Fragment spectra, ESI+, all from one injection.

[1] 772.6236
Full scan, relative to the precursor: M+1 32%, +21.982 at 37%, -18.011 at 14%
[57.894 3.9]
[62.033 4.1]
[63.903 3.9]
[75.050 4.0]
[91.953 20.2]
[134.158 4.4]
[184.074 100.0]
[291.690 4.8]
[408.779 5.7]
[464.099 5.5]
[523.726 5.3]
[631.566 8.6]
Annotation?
Lipid: PC O-36:2 (C44H86NO7P, [M+H]+). Only the total of carbons and double bonds is known. RT = 13.6 min CE 27.5.
Annotated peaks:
631.566 = C41H75O4+
184.074 = C5H15NO4P+

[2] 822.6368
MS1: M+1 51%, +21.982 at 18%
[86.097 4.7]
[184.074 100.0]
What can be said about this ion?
Likely formula C48H88NO7P ([M+H]+, ion C48H89NO7P+). Likely class: Glycerophospholipids. RT = 13.5 min CE 27.5.
Annotated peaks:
184.074 = C5H15NO4P+
86.097 = C5H12N+

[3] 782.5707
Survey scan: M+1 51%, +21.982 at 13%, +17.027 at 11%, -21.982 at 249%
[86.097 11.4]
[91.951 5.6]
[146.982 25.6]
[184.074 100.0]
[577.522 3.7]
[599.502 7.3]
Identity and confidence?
Composition C42H82NNaO8P+; not identified further. RT = 13.4 min CE 27.5.
Annotated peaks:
146.982 = C2H5NaO4P+
86.097 = C5H12N+

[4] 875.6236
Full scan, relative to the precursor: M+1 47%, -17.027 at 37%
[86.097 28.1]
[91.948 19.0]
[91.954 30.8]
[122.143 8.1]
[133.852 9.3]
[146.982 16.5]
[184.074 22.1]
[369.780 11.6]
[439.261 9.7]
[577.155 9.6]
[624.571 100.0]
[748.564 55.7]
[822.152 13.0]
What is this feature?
Not annotated. RT = 13.4 min CE 27.5.

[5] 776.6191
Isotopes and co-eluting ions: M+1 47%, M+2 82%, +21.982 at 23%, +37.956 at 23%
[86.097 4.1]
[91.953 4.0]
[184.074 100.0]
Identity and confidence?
[M+H]+ of PC 35:0, C43H86NO8P (rule-based lipid annotation). RT = 13.5 min CE 27.5.
Annotated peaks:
184.074 = C5H15NO4P+
86.097 = C5H12N+

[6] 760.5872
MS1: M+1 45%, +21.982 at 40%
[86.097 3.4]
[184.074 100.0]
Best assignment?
Likely formula C42H82NO8P ([M+H]+, ion C42H83NO8P+). Likely class: Glycerophospholipids. RT = 13.5 min CE 27.5.
Annotated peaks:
184.074 = C5H15NO4P+

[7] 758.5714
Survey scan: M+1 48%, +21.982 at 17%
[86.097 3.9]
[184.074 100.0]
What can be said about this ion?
phosphatidylcholine; PC 34:2; C42H80NO8P; [M+H]+. RT = 13.5 min CE 27.5.
Annotated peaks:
184.074 = C5H15NO4P+

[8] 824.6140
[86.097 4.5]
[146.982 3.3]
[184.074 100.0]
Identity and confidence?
Likely formula C47H86NO8P ([M+H]+, ion C47H87NO8P+). RT = 13.5 min CE 27.5.
Annotated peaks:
184.074 = C5H15NO4P+
86.097 = C5H12N+

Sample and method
Organism or sample type: Mus musculus
Instrument: Thermo Q Exactive Orbitrap
Treatment: dimethyl fumarate
Medium: linoleic acid-enriched diet
Material: blood plasma
Run details: diet: LA; chromatography: Reversed phase; Thermo Acclaim C30 (150 x 2.1mm,3um); sample source: Plasma
Title: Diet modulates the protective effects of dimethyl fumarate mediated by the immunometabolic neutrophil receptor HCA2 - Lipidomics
